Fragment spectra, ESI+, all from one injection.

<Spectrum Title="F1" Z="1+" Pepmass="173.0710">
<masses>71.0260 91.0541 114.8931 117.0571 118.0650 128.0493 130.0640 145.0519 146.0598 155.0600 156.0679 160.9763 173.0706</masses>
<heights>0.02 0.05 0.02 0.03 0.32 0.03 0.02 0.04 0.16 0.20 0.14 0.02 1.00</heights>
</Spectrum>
Ion formula C10H9N2O+; adduct and structure open. RT = 3.2 min.
Annotated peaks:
  m/z 173.0706 C10H9N2O+ precursor
  m/z 156.0679 C10H8N2+•
  m/z 155.0600 C10H7N2+ (loss of H2O)
  m/z 146.0598 C9H8NO+ (loss of HCN)
  m/z 145.0519 C9H7NO+•
  m/z 128.0493 C9H6N+ (loss of CH3NO)
  m/z 118.0650 C8H8N+ (loss of C2HNO)
  m/z 117.0571 C8H7N+•
  m/z 91.0541 C7H7+ (loss of C3H2N2O)

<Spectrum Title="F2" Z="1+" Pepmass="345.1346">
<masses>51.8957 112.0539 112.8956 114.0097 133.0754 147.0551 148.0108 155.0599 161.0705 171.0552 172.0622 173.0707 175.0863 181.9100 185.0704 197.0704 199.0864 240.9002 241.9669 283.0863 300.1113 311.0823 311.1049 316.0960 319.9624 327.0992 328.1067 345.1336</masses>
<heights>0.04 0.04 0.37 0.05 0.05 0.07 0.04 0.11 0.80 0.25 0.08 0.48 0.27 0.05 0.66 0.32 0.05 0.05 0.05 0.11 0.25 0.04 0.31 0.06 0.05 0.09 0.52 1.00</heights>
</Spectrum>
Ion formula C20H17N4O2+; adduct and structure open. RT = 3.2 min.
Annotated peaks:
  m/z 345.1336 C20H17N4O2+ precursor
  m/z 327.0992 C20H13N3O2+•
  m/z 311.1049 C20H13N3O+•
  m/z 283.0863 C19H11N2O+ (loss of CH6N2O)
  m/z 199.0864 C12H11N2O+
  m/z 197.0704 C12H9N2O+
  m/z 185.0704 C11H9N2O+
  m/z 175.0863 C10H11N2O+
  m/z 173.0707 C10H9N2O+
  m/z 172.0622 C10H8N2O+•
  m/z 171.0552 C10H7N2O+
  m/z 161.0705 C9H9N2O+
  m/z 155.0599 C10H7N2+
  m/z 147.0551 C8H7N2O+
  m/z 133.0754 C8H9N2+

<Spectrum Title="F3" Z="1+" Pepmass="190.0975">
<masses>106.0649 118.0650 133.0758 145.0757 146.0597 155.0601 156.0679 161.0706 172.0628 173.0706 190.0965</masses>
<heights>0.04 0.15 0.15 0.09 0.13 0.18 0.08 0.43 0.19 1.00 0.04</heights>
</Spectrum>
Ion C10H12N3O+, likely [M+H]+ of C10H11N3O; structure open. RT = 3.2 min.
Annotated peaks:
  m/z 190.0965 C10H12N3O+ precursor
  m/z 173.0706 C10H9N2O+ (loss of NH3)
  m/z 172.0628 C10H8N2O+•
  m/z 161.0706 C9H9N2O+ (loss of CH3N)
  m/z 155.0601 C10H7N2+ (loss of H2O + NH3)
  m/z 146.0597 C9H8NO+ (loss of CH4N2)
  m/z 145.0757 C9H9N2+ (loss of CH3NO)
  m/z 133.0758 C8H9N2+ (loss of C2H3NO)
  m/z 118.0650 C8H8N+ (loss of C2H4N2O)
  m/z 106.0649 C7H8N+ (loss of C3H4N2O)

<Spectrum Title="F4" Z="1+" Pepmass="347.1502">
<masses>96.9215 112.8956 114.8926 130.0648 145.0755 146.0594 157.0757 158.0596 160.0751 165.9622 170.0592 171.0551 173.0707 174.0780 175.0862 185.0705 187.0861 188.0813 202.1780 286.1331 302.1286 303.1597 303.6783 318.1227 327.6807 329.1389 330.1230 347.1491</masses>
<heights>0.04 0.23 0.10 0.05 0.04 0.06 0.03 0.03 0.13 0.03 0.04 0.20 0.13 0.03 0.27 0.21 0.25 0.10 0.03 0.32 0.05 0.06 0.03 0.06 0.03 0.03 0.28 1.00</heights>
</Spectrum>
C20H19N4O2+ fits the precursor and fragments; [M+H]+ of C20H18N4O2. Structure not assigned. RT = 3.2 min.
Annotated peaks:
  m/z 347.1491 C20H19N4O2+ precursor
  m/z 330.1230 C20H16N3O2+ (loss of NH3)
  m/z 329.1389 C20H17N4O+ (loss of H2O)
  m/z 318.1227 C19H16N3O2+ (loss of CH3N)
  m/z 303.1597 C19H19N4+ (loss of CO2)
  m/z 302.1286 C19H16N3O+ (loss of CH3NO)
  m/z 286.1331 C19H16N3+ (loss of CH3NO2)
  m/z 188.0813 C10H10N3O+
  m/z 187.0861 C11H11N2O+
  m/z 185.0705 C11H9N2O+
  m/z 175.0862 C10H11N2O+
  m/z 173.0707 C10H9N2O+
  m/z 171.0551 C10H7N2O+
  m/z 170.0592 C11H8NO+
  m/z 160.0751 C10H10NO+
  m/z 158.0596 C10H8NO+
  m/z 157.0757 C10H9N2+
  m/z 146.0594 C9H8NO+
  m/z 145.0755 C9H9N2+
  m/z 130.0648 C9H8N+

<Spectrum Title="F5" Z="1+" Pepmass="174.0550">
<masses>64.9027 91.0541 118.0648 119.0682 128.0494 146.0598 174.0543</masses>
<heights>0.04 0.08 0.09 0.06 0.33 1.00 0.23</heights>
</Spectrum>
Ion C10H8NO2+, likely [M+H]+ of C10H7NO2; structure open. RT = 3.2 min.
Annotated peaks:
  m/z 174.0543 C10H8NO2+ precursor
  m/z 146.0598 C9H8NO+ (loss of CO)
  m/z 128.0494 C9H6N+ (loss of CH2O2)
  m/z 118.0648 C8H8N+ (loss of C2O2)
  m/z 91.0541 C7H7+ (loss of C3HNO2)
Structure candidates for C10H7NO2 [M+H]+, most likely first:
  2-quinolinecarboxylic acid, O=C(O)c1ccc2ccccc2n1 (46%)
  other (54%)

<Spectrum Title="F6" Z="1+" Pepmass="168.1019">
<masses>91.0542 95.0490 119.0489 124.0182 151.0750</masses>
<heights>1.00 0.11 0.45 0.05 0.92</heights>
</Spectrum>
Ion formula C9H14NO2+; adduct and structure open. RT = 3.2 min.
Annotated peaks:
  m/z 151.0750 C9H11O2+ (loss of NH3)
  m/z 119.0489 C8H7O+ (loss of CH7NO)
  m/z 95.0490 C6H7O+ (loss of C3H7NO)
  m/z 91.0542 C7H7+ (loss of C2H7NO2)

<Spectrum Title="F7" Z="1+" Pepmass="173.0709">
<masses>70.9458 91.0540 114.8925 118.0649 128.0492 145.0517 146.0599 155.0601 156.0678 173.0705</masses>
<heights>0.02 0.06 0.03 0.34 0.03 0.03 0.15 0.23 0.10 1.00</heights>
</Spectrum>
Ion formula C10H9N2O+; adduct and structure open. RT = 3.3 min.
Annotated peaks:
  m/z 173.0705 C10H9N2O+ precursor
  m/z 156.0678 C10H8N2+•
  m/z 155.0601 C10H7N2+ (loss of H2O)
  m/z 146.0599 C9H8NO+ (loss of HCN)
  m/z 128.0492 C9H6N+ (loss of CH3NO)
  m/z 118.0649 C8H8N+ (loss of C2HNO)
  m/z 91.0540 C7H7+ (loss of C3H2N2O)

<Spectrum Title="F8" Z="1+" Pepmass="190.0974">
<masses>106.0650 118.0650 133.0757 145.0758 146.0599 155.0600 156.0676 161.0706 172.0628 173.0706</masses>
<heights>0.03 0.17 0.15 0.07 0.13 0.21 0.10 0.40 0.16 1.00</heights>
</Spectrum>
Ion C10H12N3O+, likely [M+H]+ of C10H11N3O; structure open. RT = 3.3 min.
Annotated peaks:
  m/z 173.0706 C10H9N2O+ (loss of NH3)
  m/z 172.0628 C10H8N2O+•
  m/z 161.0706 C9H9N2O+ (loss of CH3N)
  m/z 155.0600 C10H7N2+ (loss of H2O + NH3)
  m/z 146.0599 C9H8NO+ (loss of CH4N2)
  m/z 145.0758 C9H9N2+ (loss of CH3NO)
  m/z 133.0757 C8H9N2+ (loss of C2H3NO)
  m/z 118.0650 C8H8N+ (loss of C2H4N2O)

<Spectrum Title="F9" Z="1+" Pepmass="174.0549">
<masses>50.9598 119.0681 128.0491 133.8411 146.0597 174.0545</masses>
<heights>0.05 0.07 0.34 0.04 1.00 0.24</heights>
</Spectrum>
Ion C10H8NO2+, likely [M+H]+ of C10H7NO2; structure open. RT = 3.3 min.
Annotated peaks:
  m/z 174.0545 C10H8NO2+ precursor
  m/z 146.0597 C9H8NO+ (loss of CO)
  m/z 128.0491 C9H6N+ (loss of CH2O2)
Structure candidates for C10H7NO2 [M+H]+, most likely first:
  2-quinolinecarboxylic acid, O=C(O)c1ccc2ccccc2n1 (41%)
  Quinoline-3-carboxylic acid, O=C(O)c1cnc2ccccc2c1 (17%)
  N-Phenylmaleimide, O=C1C=CC(=O)N1c1ccccc1 (5%)
  other (37%)

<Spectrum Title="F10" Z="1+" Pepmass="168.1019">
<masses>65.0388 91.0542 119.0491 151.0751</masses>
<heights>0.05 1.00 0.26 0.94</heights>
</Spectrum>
Ion formula C9H14NO2+; adduct and structure open. RT = 3.3 min.
Annotated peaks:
  m/z 151.0751 C9H11O2+ (loss of NH3)
  m/z 119.0491 C8H7O+ (loss of CH7NO)
  m/z 91.0542 C7H7+ (loss of C2H7NO2)
  m/z 65.0388 C5H5+

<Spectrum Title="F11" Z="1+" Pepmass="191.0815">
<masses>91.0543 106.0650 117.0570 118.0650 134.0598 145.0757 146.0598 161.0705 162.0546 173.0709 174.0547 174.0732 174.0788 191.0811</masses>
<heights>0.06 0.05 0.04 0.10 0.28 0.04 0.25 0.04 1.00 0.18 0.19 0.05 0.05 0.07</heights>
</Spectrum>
Ion C10H11N2O2+, likely [M+H]+ of C10H10N2O2; structure open. RT = 3.3 min.
Annotated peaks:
  m/z 191.0811 C10H11N2O2+ precursor
  m/z 174.0547 C10H8NO2+ (loss of NH3)
  m/z 173.0709 C10H9N2O+ (loss of H2O)
  m/z 162.0546 C9H8NO2+ (loss of CH3N)
  m/z 146.0598 C9H8NO+ (loss of CH3NO)
  m/z 145.0757 C9H9N2+ (loss of CH2O2)
  m/z 134.0598 C8H8NO+ (loss of C2H3NO)
  m/z 118.0650 C8H8N+ (loss of C2H3NO2)
  m/z 106.0650 C7H8N+ (loss of C3H3NO2)
  m/z 91.0543 C7H7+

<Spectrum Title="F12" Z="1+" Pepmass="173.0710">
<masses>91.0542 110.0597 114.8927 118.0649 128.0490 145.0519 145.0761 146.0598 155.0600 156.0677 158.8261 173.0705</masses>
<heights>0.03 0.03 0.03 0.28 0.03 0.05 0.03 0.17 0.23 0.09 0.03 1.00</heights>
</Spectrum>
Ion formula C10H9N2O+; adduct and structure open. May be an in-source fragment of F8. RT = 3.3 min.
Annotated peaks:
  m/z 173.0705 C10H9N2O+ precursor
  m/z 156.0677 C10H8N2+•
  m/z 155.0600 C10H7N2+ (loss of H2O)
  m/z 146.0598 C9H8NO+ (loss of HCN)
  m/z 145.0761 C9H9N2+ (loss of CO)
  m/z 145.0519 C9H7NO+•
  m/z 128.0490 C9H6N+ (loss of CH3NO)
  m/z 118.0649 C8H8N+ (loss of C2HNO)
  m/z 91.0542 C7H7+ (loss of C3H2N2O)

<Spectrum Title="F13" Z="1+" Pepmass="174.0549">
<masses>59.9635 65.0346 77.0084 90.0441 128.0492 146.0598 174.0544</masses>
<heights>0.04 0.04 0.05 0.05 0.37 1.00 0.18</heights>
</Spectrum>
Ion formula C10H8NO2+; adduct and structure open. RT = 3.4 min.
Annotated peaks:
  m/z 174.0544 C10H8NO2+ precursor
  m/z 146.0598 C9H8NO+ (loss of CO)
  m/z 128.0492 C9H6N+ (loss of CH2O2)

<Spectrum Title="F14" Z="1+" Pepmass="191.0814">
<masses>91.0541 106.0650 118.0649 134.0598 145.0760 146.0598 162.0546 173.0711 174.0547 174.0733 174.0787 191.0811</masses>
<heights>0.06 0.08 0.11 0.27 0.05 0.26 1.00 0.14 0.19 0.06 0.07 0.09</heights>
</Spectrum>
Ion C10H11N2O2+, likely [M+H]+ of C10H10N2O2; structure open. RT = 3.4 min.
Annotated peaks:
  m/z 191.0811 C10H11N2O2+ precursor
  m/z 174.0547 C10H8NO2+ (loss of NH3)
  m/z 173.0711 C10H9N2O+ (loss of H2O)
  m/z 162.0546 C9H8NO2+ (loss of CH3N)
  m/z 146.0598 C9H8NO+ (loss of CH3NO)
  m/z 145.0760 C9H9N2+ (loss of CH2O2)
  m/z 134.0598 C8H8NO+ (loss of C2H3NO)
  m/z 118.0649 C8H8N+ (loss of C2H3NO2)
  m/z 106.0650 C7H8N+ (loss of C3H3NO2)
  m/z 91.0541 C7H7+

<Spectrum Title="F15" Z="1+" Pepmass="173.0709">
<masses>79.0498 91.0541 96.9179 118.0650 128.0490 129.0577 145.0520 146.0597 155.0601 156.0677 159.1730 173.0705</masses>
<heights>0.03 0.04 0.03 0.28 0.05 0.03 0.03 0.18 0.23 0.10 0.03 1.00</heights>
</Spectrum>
Ion formula C10H9N2O+; adduct and structure open. RT = 3.4 min.
Annotated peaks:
  m/z 173.0705 C10H9N2O+ precursor
  m/z 156.0677 C10H8N2+•
  m/z 155.0601 C10H7N2+ (loss of H2O)
  m/z 146.0597 C9H8NO+ (loss of HCN)
  m/z 145.0520 C9H7NO+•
  m/z 128.0490 C9H6N+ (loss of CH3NO)
  m/z 118.0650 C8H8N+ (loss of C2HNO)
  m/z 91.0541 C7H7+ (loss of C3H2N2O)

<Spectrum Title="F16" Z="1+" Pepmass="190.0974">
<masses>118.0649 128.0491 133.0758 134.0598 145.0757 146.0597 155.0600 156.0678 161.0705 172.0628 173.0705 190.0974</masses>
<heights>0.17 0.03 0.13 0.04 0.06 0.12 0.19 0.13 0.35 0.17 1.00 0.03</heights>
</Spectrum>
Ion C10H12N3O+, likely [M+H]+ of C10H11N3O; structure open. RT = 3.4 min.
Annotated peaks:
  m/z 190.0974 C10H12N3O+ precursor
  m/z 173.0705 C10H9N2O+ (loss of NH3)
  m/z 172.0628 C10H8N2O+•
  m/z 161.0705 C9H9N2O+ (loss of CH3N)
  m/z 156.0678 C10H8N2+•
  m/z 155.0600 C10H7N2+ (loss of H2O + NH3)
  m/z 146.0597 C9H8NO+ (loss of CH4N2)
  m/z 145.0757 C9H9N2+ (loss of CH3NO)
  m/z 133.0758 C8H9N2+ (loss of C2H3NO)
  m/z 118.0649 C8H8N+ (loss of C2H4N2O)

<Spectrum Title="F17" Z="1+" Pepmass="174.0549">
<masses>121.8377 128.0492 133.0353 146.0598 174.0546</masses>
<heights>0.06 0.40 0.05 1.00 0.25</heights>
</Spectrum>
Ion C10H8NO2+, likely [M+H]+ of C10H7NO2; structure open. RT = 3.5 min.
Annotated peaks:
  m/z 174.0546 C10H8NO2+ precursor
  m/z 146.0598 C9H8NO+ (loss of CO)
  m/z 128.0492 C9H6N+ (loss of CH2O2)
Structure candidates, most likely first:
  2-quinolinecarboxylic acid, O=C(O)c1ccc2ccccc2n1 as [M+H]+ (30%)
  Quinoline-3-carboxylic acid, O=C(O)c1cnc2ccccc2c1 as [M+H]+ (9%)
  (2-oxo-2,3-dihydro-1H-indol-3-yl)acetic acid, O=C(O)CC1C(O)=Nc2ccccc21 as [M+H-H2O]+ (4%)
  other (57%)

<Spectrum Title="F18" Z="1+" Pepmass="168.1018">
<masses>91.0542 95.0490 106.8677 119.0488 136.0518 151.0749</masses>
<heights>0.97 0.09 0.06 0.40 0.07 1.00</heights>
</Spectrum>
Ion formula C9H14NO2+; adduct and structure open. Likely class: Phenols. RT = 3.5 min.
Annotated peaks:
  m/z 151.0749 C9H11O2+ (loss of NH3)
  m/z 119.0488 C8H7O+ (loss of CH7NO)
  m/z 95.0490 C6H7O+ (loss of C3H7NO)
  m/z 91.0542 C7H7+ (loss of C2H7NO2)

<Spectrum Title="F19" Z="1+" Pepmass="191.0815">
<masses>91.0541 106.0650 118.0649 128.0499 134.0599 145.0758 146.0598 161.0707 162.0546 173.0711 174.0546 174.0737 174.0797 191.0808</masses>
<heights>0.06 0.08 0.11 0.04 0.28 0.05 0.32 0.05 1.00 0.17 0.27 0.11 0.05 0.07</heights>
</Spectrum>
Ion C10H11N2O2+, likely [M+H]+ of C10H10N2O2; structure open. RT = 3.5 min.
Annotated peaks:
  m/z 191.0808 C10H11N2O2+ precursor
  m/z 174.0546 C10H8NO2+ (loss of NH3)
  m/z 173.0711 C10H9N2O+ (loss of H2O)
  m/z 162.0546 C9H8NO2+ (loss of CH3N)
  m/z 161.0707 C9H9N2O+ (loss of CH2O)
  m/z 146.0598 C9H8NO+ (loss of CH3NO)
  m/z 145.0758 C9H9N2+ (loss of CH2O2)
  m/z 134.0599 C8H8NO+ (loss of C2H3NO)
  m/z 118.0649 C8H8N+ (loss of C2H3NO2)
  m/z 106.0650 C7H8N+ (loss of C3H3NO2)
  m/z 91.0541 C7H7+

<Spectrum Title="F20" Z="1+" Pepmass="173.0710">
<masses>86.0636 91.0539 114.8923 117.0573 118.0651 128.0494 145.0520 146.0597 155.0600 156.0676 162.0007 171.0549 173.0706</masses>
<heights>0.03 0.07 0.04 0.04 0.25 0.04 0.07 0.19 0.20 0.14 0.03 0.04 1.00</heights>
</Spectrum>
Ion formula C10H9N2O+; adduct and structure open. RT = 3.5 min.
Annotated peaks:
  m/z 173.0706 C10H9N2O+ precursor
  m/z 156.0676 C10H8N2+•
  m/z 155.0600 C10H7N2+ (loss of H2O)
  m/z 146.0597 C9H8NO+ (loss of HCN)
  m/z 145.0520 C9H7NO+•
  m/z 128.0494 C9H6N+ (loss of CH3NO)
  m/z 118.0651 C8H8N+ (loss of C2HNO)
  m/z 117.0573 C8H7N+•
  m/z 91.0539 C7H7+ (loss of C3H2N2O)

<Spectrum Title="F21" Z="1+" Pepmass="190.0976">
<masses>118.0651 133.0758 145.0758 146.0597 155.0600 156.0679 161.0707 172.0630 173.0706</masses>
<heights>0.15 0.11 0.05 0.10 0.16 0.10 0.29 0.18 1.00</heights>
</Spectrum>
Ion C10H12N3O+, likely [M+H]+ of C10H11N3O; structure open. RT = 3.5 min.
Annotated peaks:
  m/z 173.0706 C10H9N2O+ (loss of NH3)
  m/z 172.0630 C10H8N2O+•
  m/z 161.0707 C9H9N2O+ (loss of CH3N)
  m/z 156.0679 C10H8N2+•
  m/z 155.0600 C10H7N2+ (loss of H2O + NH3)
  m/z 146.0597 C9H8NO+ (loss of CH4N2)
  m/z 145.0758 C9H9N2+ (loss of CH3NO)
  m/z 133.0758 C8H9N2+ (loss of C2H3NO)
  m/z 118.0651 C8H8N+ (loss of C2H4N2O)

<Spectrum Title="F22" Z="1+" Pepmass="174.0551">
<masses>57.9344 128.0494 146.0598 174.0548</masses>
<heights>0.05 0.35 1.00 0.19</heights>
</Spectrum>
Ion C10H8NO2+, likely [M+H]+ of C10H7NO2; structure open. RT = 3.5 min.
Annotated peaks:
  m/z 174.0548 C10H8NO2+ precursor
  m/z 146.0598 C9H8NO+ (loss of CO)
  m/z 128.0494 C9H6N+ (loss of CH2O2)
Structure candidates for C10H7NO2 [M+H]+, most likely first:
  2-quinolinecarboxylic acid, O=C(O)c1ccc2ccccc2n1 (41%)
  Quinoline-3-carboxylic acid, O=C(O)c1cnc2ccccc2c1 (11%)
  N-Phenylmaleimide, O=C1C=CC(=O)N1c1ccccc1 (9%)
  other (39%)

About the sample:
Instrument: Thermo Fusion
Run details: run type: standard; method: positive ion mode; material: metabolite standards
Dataset: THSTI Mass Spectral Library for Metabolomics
